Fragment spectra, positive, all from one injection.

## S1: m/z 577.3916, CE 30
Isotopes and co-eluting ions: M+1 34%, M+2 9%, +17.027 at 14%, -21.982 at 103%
577.3920	100	precursor
193.0499	1	C10H9O4+
149.0235	1	C8H5O3+
133.0860	1
117.0909	1	C6H13O2+
101.0598	1	C5H9O2+
89.0599	1	C4H9O2+
87.0438	1	C4H7O2+
59.0497	3	C3H7O+
ID: Likely formula C28H58O10 ([M+Na]+, ion C28H58NaO10+). Likely class: Organooxygen compounds. Another ion of the same compound would help confirm this. Confidence 0.92. Observed at 813 s.

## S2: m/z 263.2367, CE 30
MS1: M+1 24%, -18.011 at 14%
263.2368	100	precursor
245.2263	65	C18H29+ (H2O lost)
175.1478	12	C13H19+ (C5H12O lost)
161.1322	19	C12H17+
149.1322	15	C11H17+
147.1168	17	C11H15+
135.1168	14	C10H15+
133.1011	21
123.1167	24	C9H15+
121.1009	21	C9H13+
119.0854	13	C9H11+
109.1011	42	C8H13+
107.0854	14	C8H11+
95.0854	67	C7H11+
93.0698	17	C7H9+
81.0700	67	C6H9+
67.0547	36	C5H7+
57.0705	17	C4H9+
ID: The ion is C18H31O+. Likely class: Fatty Acyls. Confidence 1.00. Observed at 816 s.

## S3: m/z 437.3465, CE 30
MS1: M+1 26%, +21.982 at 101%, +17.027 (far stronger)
437.3462	5	precursor
297.1905	10	C13H29O7+
273.2430	5	C16H33O3+
239.1488	7	C10H23O6+
221.1377	8	C10H21O5+
177.1124	10	C8H17O4+
141.1639	13	C10H21+
133.0858	53
117.0908	7	C6H13O2+
103.0755	6	C5H11O2+
99.1169	6	C7H15+
89.0597	100	C4H9O2+
87.0441	11	C4H7O2+
85.1013	55	C6H13+
73.0652	5	C4H9O+
71.0860	50	C5H11+
59.0497	25	C3H7O+
57.0705	40	C4H9+
ID: The ion is C23H49O7+. Confidence 1.00. Observed at 828 s.

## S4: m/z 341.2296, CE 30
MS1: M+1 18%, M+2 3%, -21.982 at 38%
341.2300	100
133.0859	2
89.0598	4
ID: Likely formula C17H34O5 ([M+Na]+, ion C17H34NaO5+). Another ion of the same compound would help confirm this. Confidence 0.92. Observed at 829 s.

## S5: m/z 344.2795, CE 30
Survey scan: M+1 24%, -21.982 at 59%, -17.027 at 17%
344.2802	25	precursor
326.2692	47	C19H36NO3+ (H2O lost)
233.2263	5	C17H29+
135.1167	8	C10H15+
129.9876	12
121.1011	11	C9H13+
111.1168	5	C8H15+
109.1012	4	C8H13+
97.1013	12	C7H13+
95.0855	8	C7H11+
85.1014	14	C6H13+
83.0857	11	C6H11+
81.0701	7	C6H9+
76.0397	100	C2H6NO2+
71.0860	15	C5H11+
69.0705	12	C5H9+
57.0705	16	C4H9+
55.0550	5	C4H7+
ID: The ion is C19H38NO4+. Likely class: Carboxylic acids and derivatives. Confidence 1.00. Observed at 832 s.

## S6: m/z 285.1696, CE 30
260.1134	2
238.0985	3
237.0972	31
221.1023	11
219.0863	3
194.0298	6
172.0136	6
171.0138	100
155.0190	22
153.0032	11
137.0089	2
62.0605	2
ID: No confident match or formula. Observed at 832 s.

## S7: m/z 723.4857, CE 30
723.4865	82	precursor
206.0578	8
193.0492	9	C10H9O4+
177.1125	6	C8H17O4+
175.1327	9	C9H19O3+
149.0235	6	C8H5O3+
133.0859	20
117.0910	27	C6H13O2+
115.0754	14	C6H11O2+
110.0362	16	C6H6O2+•
101.0598	8	C5H9O2+
99.0804	6	C6H11O+
89.0598	40	C4H9O2+
88.0233	6
87.0442	31	C4H7O2+
73.0289	12	C3H5O2+
59.0498	100	C3H7O+
57.0342	17	C3H5O+
ID: Likely formula C35H72O13 ([M+Na]+, ion C35H72NaO13+). Likely class: Organooxygen compounds. Another ion of the same compound would help confirm this. Confidence 0.91. Observed at 834 s.

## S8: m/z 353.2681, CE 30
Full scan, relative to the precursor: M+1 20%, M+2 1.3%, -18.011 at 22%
353.2685	71	precursor
335.2578	20	C21H35O3+ (H2O lost)
261.2212	100	C18H29O+ (C3H8O3 lost)
243.2106	29	C18H27+
173.1325	14	C13H17+
163.1481	13	C12H19+
159.1168	12	C12H15+
149.1325	18	C11H17+
135.1167	24	C10H15+
123.1167	19	C9H15+
121.1011	27	C9H13+
109.1011	32	C8H13+
107.0855	22	C8H11+
95.0855	50	C7H11+
93.0699	23	C7H9+
81.0701	57	C6H9+
79.0545	13	C6H7+
67.0547	41	C5H7+
ID: [M+H]+ of MG 18:3, C21H36O4. Confidence 0.93. Observed at 835 s.

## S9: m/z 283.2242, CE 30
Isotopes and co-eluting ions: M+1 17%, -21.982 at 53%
283.2245	100	precursor
265.2524	8
247.2411	10
149.1326	8	C11H17+
135.1167	8	C10H15+
109.1013	6	C8H13+
107.0857	9	C8H11+
97.1011	13	C7H13+
97.0648	6	C6H9O+
95.0856	9	C7H11+
89.0598	7
85.1014	9	C6H13+
83.0858	16	C6H11+
81.0700	12	C6H9+
71.0860	16	C5H11+
69.0703	18	C5H9+
57.0705	22	C4H9+
55.0549	6	C4H7+
ID: Likely formula C15H32O3 ([M+Na]+, ion C15H32NaO3+). Likely class: Organooxygen compounds. Another ion of the same compound would help confirm this. Confidence 0.90. Observed at 843 s.

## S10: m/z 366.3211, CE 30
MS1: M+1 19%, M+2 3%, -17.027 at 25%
350.2980	8
349.2951	94	C19H41O5+ (NH3 lost)
209.1386	77	C9H21O5+
191.1288	11
151.0966	57	C6H15O4+
141.1638	25	C10H21+
133.0859	44
107.0704	5	C4H11O3+
103.0755	4	C5H11O2+
99.1169	16	C7H15+
89.0598	74
87.0442	5	C4H7O2+
85.1014	100	C6H13+
83.0859	5	C6H11+
71.0860	94	C5H11+
69.0705	5	C5H9+
59.0498	15	C3H7O+
57.0705	76	C4H9+
ID: Likely formula C19H40O5 ([M+NH4]+, ion C19H44NO5+). Likely class: Organooxygen compounds. Confidence 0.96. Observed at 844 s.

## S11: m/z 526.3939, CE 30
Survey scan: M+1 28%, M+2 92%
526.3947	66	precursor
509.3705	24
491.3585	36	C26H51O8+ (H2O + NH3 lost)
293.1594	16
160.0759	69	C10H10NO+
141.1640	15	C10H21+
133.0859	53
117.0910	20	C6H13O2+
115.0756	12	C6H11O2+
103.0753	17	C5H11O2+
103.0390	61	C4H7O3+
101.0598	57	C5H9O2+
89.0598	70	C4H9O2+
87.0442	32	C4H7O2+
85.1014	97	C6H13+
71.0860	100	C5H11+
59.0498	85	C3H7O+
57.0706	80	C4H9+
ID: The ion is C26H56NO9+. Likely class: Carboxylic acids and derivatives. Confidence 0.95. Observed at 844 s.

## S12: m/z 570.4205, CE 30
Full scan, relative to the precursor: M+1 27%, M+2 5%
570.4208	44	precursor
553.3943	23	C28H57O10+ (NH3 lost)
413.2387	14	C18H37O10+
355.1962	22	C15H31O9+
191.0916	17	C8H15O5+
147.0652	14	C6H11O4+
141.1637	20	C10H21+
133.0859	31
103.0753	21	C5H11O2+
103.0390	69	C4H7O3+
101.0597	22	C5H9O2+
99.1168	12	C7H15+
89.0598	64	C4H9O2+
87.0442	78	C4H7O2+
85.1014	96	C6H13+
71.0860	100	C5H11+
59.0498	65	C3H7O+
57.0705	78	C4H9+
ID: Likely formula C28H56O10 ([M+NH4]+, ion C28H60NO10+). Likely class: Carboxylic acids and derivatives. Confidence 0.93. Observed at 846 s.

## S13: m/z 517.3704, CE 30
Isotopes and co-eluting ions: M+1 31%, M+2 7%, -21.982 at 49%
517.3712	100	precursor
133.0858	1
89.0598	1	C4H9O2+
87.0442	1	C4H7O2+
59.0498	1	C3H7O+
ID: Likely formula C26H54O8 ([M+Na]+, ion C26H54NaO8+). Likely class: Organooxygen compounds. Another ion of the same compound would help confirm this. Confidence 0.92. Observed at 848 s.

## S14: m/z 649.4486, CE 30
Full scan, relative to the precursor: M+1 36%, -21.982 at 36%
649.4492	100	precursor
133.0860	1
117.0909	1	C6H13O2+
115.0752	1	C6H11O2+
110.0361	1	C6H6O2+•
101.0596	1	C5H9O2+
89.0598	1	C4H9O2+
87.0441	1	C4H7O2+
59.0497	6	C3H7O+
57.0341	1	C3H5O+
ID: Likely formula C32H66O11 ([M+Na]+, ion C32H66NaO11+). Another ion of the same compound would help confirm this. Confidence 0.91. Observed at 848 s.

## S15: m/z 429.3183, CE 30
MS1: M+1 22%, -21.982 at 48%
429.3189	100	precursor
166.0948	1
165.0907	1	C10H13O2+
71.0860	1	C5H11+
57.0705	1	C4H9+
ID: Likely formula C22H46O6 ([M+Na]+, ion C22H46NaO6+). Likely class: Organooxygen compounds. Another ion of the same compound would help confirm this. Confidence 0.92. Observed at 852 s.

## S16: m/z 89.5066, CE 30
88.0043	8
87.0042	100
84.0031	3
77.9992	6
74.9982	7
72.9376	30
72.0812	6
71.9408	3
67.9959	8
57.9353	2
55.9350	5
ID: Unknown. Observed at 855 s.

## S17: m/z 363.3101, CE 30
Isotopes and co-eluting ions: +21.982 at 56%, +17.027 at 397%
363.3124	15	precursor
223.1543	26
205.1435	4
195.1228	23	C8H19O5+
165.1122	8
147.1014	22
141.1639	16
133.0859	9
117.0910	7	C6H13O2+
107.0702	11	C4H11O3+
103.0753	10
99.1166	13	C7H15+
89.0597	100
87.0442	6
85.1013	79	C6H13+
71.0860	86	C5H11+
59.0498	45
57.0705	61	C4H9+
ID: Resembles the [M+H]+ spectrum of Triethylene Glycol Monododecyl Ether (CCCCCCCCCCCCOCCOCCOCCO, m/z 319.2843); the precursor differs by +C2H4O. 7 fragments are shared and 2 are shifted. That gives C20H42O5 ([M+H]+). Treat the relationship as a lead only. Observed at 856 s.

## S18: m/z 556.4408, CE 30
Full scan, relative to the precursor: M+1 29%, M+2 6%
556.4391	60	precursor
539.4146	20	C28H59O9+ (NH3 lost)
371.2273	10	C16H35O9+
341.2170	18	C15H33O8+
283.1750	14	C12H27O7+
177.1121	24	C8H17O4+
141.1637	14	C10H21+
133.0858	49
117.0910	10	C6H13O2+
103.0753	12	C5H11O2+
101.0597	24	C5H9O2+
99.1168	11	C7H15+
89.0598	100	C4H9O2+
87.0442	12	C4H7O2+
85.1013	94	C6H13+
71.0860	91	C5H11+
59.0498	44	C3H7O+
57.0705	76	C4H9+
ID: Likely formula C28H58O9 ([M+NH4]+, ion C28H62NO9+). Likely class: Organooxygen compounds. Confidence 0.98. Observed at 857 s.
Candidates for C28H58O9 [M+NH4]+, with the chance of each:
- CCCCCCCCCCOCC(C)OCC(C)OCCOCCOCCOCCOCCOCCO, p=43%
- Octaethylene glycol monododecyl ether, CCCCCCCCCCCCOCCOCCOCCOCCOCCOCCOCCOCCO, p=5%
- not listed, p=52%

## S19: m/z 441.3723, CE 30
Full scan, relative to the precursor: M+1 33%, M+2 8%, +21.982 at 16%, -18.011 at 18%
441.3727	89	precursor
423.3621	75	C30H47O+ (H2O lost)
229.1952	29	C17H25+
215.1796	28	C16H23+
203.1795	43	C15H23+
175.1482	29	C13H19+
163.1482	41	C12H19+
161.1325	31	C12H17+
149.1326	36	C11H17+
135.1168	41	C10H15+
133.1011	28
121.1012	43	C9H13+
119.0856	29	C9H11+
111.0805	37	C7H11O+
109.1012	54	C8H13+
107.0855	46	C8H11+
95.0855	100	C7H11+
81.0702	36	C6H9+
ID: The ion is C30H49O2+. Likely class: Prenol lipids. Confidence 1.00. Observed at 857 s.

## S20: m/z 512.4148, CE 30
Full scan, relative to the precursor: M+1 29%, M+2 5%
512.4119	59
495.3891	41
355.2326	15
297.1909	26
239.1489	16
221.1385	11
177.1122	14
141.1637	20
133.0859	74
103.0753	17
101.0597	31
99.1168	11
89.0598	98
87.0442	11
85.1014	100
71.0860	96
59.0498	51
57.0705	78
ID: No confident match or formula. Observed at 859 s.

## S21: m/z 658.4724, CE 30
641.4866	8
177.1123	11	C8H17O4+
175.1330	9	C9H19O3+
141.1639	12	C10H21+
133.0859	38
117.0910	29	C6H13O2+
115.0754	11	C6H11O2+
101.0596	10	C5H9O2+
99.1168	7	C7H15+
89.0598	96	C4H9O2+
87.0442	33	C4H7O2+
85.1014	61	C6H13+
73.0653	8	C4H9O+
73.0289	29	C3H5O2+
71.0860	62	C5H11+
59.0498	100	C3H7O+
57.0705	54	C4H9+
57.0342	13	C3H5O+
ID: Likely formula C32H64O12 ([M+NH4]+, ion C32H68NO12+). Confidence 0.94. Observed at 859 s.

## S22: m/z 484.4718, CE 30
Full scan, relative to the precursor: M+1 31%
484.4735	100	precursor
283.2626	7	C18H35O2+
256.2630	54	C16H34NO+
255.2319	55	C16H31O2+
228.2325	10	C14H30NO+
175.1330	8	C9H19O3+
117.0910	15	C6H13O2+
102.0913	9	C5H12NO+
89.0597	11
88.0758	14	C4H10NO+
87.0441	7	C4H7O2+
85.1013	9	C6H13+
85.0286	10	C4H5O2+
71.0860	14	C5H11+
70.0656	7	C4H8N+
59.0498	67	C3H7O+
57.0705	12	C4H9+
57.0341	8	C3H5O+
ID: Tentative composition C30H62NO3+. Confidence 0.66. Observed at 871 s.

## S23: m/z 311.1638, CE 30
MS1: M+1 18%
311.1643	100	precursor
191.1793	5
177.1635	5
177.0543	15	C10H9O3+
161.0962	83	C11H13O+
151.1482	14
149.1326	5	C11H17+
135.0439	54	C8H7O2+
123.1169	15	C9H15+
111.1168	14	C8H15+
109.1010	29	C8H13+
97.1010	12	C7H13+
95.0857	20	C7H11+
83.0857	11	C6H11+
81.0703	9	C6H9+
69.0704	27	C5H9+
57.0704	10	C4H9+
55.0547	5	C4H7+
ID: The ion is C20H23O3+. Likely class: Linear 1,3-diarylpropanoids. Confidence 1.00. Observed at 876 s.

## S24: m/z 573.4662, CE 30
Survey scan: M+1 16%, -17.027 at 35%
573.4669	52	precursor
556.4398	17
193.0497	12
134.0895	13
133.0858	20
119.0856	12	C9H11+
117.0911	23	C6H13O2+
101.0596	11	C5H9O2+
89.0597	36	C4H9O2+
87.0442	15	C4H7O2+
86.1046	31
85.1013	66	C6H13+
72.0893	22
71.0860	73	C5H11+
60.0533	14
59.0498	100	C3H7O+
58.0738	20
57.0705	58	C4H9+
ID: The ion is C28H65N2O9+. Another ion of the same compound would help confirm this. Confidence 0.94. Observed at 877 s.

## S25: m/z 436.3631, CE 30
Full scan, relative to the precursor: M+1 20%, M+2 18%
436.3633	52	precursor
419.3351	9	C23H47O6+ (NH3 lost)
261.1691	11
203.1271	11	C10H19O4+
145.0860	8	C7H13O3+
141.1635	27	C10H21+
115.0753	53	C6H11O2+
103.0754	8	C5H11O2+
101.0597	50	C5H9O2+
99.1168	15	C7H15+
97.0648	7	C6H9O+
89.0596	23
87.0441	6	C4H7O2+
85.1014	100	C6H13+
71.0860	95	C5H11+
69.0703	6	C5H9+
59.0497	29	C3H7O+
57.0705	77	C4H9+
ID: Likely formula C23H46O6 ([M+NH4]+, ion C23H50NO6+). Confidence 0.81. Observed at 884 s.

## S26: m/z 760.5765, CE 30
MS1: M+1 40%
760.5786	37	precursor
193.0498	10	C10H9O4+
177.1122	14	C8H17O4+
175.1326	8	C9H19O3+
141.1639	7	C10H21+
133.0859	31
117.0910	30	C6H13O2+
115.0753	9	C6H11O2+
110.0363	8
99.0804	8	C6H11O+
89.0598	54	C4H9O2+
87.0442	33	C4H7O2+
85.1014	40	C6H13+
71.0860	39	C5H11+
67.8893	7
59.0498	100	C3H7O+
57.0705	34	C4H9+
57.0342	15	C3H5O+
ID: Likely formula C38H78O13 ([M+NH4]+, ion C38H82NO13+). Likely class: Organooxygen compounds. Confidence 0.91. Observed at 885 s.
Candidates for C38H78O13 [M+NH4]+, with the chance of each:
- CCCCCCCCCCOCC(C)OCC(C)OCC(C)OCC(C)OCCOCCOCCOCCOCCOCCOCCOCCO (in silico), p=21%
- not listed, p=79%

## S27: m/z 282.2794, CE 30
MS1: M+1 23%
282.2788	100	precursor
247.2413	26	C18H31+ (H2O + NH3 lost)
135.1160	37	C10H15+
97.1009	54	C7H13+
88.9276	23
83.0857	66	C6H11+
81.0700	29	C6H9+
71.0860	30	C5H11+
69.0704	49	C5H9+
57.0704	26	C4H9+
ID: The ion is C18H36NO+. Likely class: Fatty Acyls. Confidence 1.00. Observed at 890 s.

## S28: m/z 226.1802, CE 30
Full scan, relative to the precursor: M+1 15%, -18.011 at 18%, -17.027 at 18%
226.1805	25	precursor
209.1536	38	C13H21O2+ (NH3 lost)
208.1673	16
191.1433	28	C13H19O+ (H2O + NH3 lost)
180.1745	15	C12H22N+ (CH2O2 lost)
173.1325	87	C13H17+ (2 H2O + NH3 lost)
147.1175	16	C11H15+ (C2H9NO2 lost)
131.0855	56	C10H11+ (C3H13NO2 lost)
129.8454	14
121.1012	27	C9H13+
109.1014	20	C8H13+
107.0855	75	C8H11+
97.1012	16	C7H13+
95.0855	97	C7H11+
93.0698	41	C7H9+
81.0701	100	C6H9+
79.0546	29	C6H7+
67.0549	38	C5H7+
ID: The ion is C13H24NO2+. Confidence 1.00. Observed at 903 s.

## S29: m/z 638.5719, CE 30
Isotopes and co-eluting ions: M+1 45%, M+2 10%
604.5386	8
603.5331	29	C39H71O4+ (H2O + NH3 lost)
340.2922	9
339.2897	100	C21H39O3+
135.1170	9	C10H15+
121.1013	10	C9H13+
109.1014	13	C8H13+
97.1011	14	C7H13+
95.0854	21	C7H11+
93.0699	6	C7H9+
83.0859	17	C6H11+
81.0702	22	C6H9+
69.0705	25	C5H9+
67.0548	16	C5H7+
59.0498	21	C3H7O+
57.0706	7	C4H9+
57.0343	8	C3H5O+
55.0549	14	C4H7+
ID: [M+NH4]+ of DG 18:1_18:1, C39H72O5 (rule-based lipid annotation). Observed at 914 s.

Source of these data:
Instrument: Thermo Scientific Q Exactive Plus
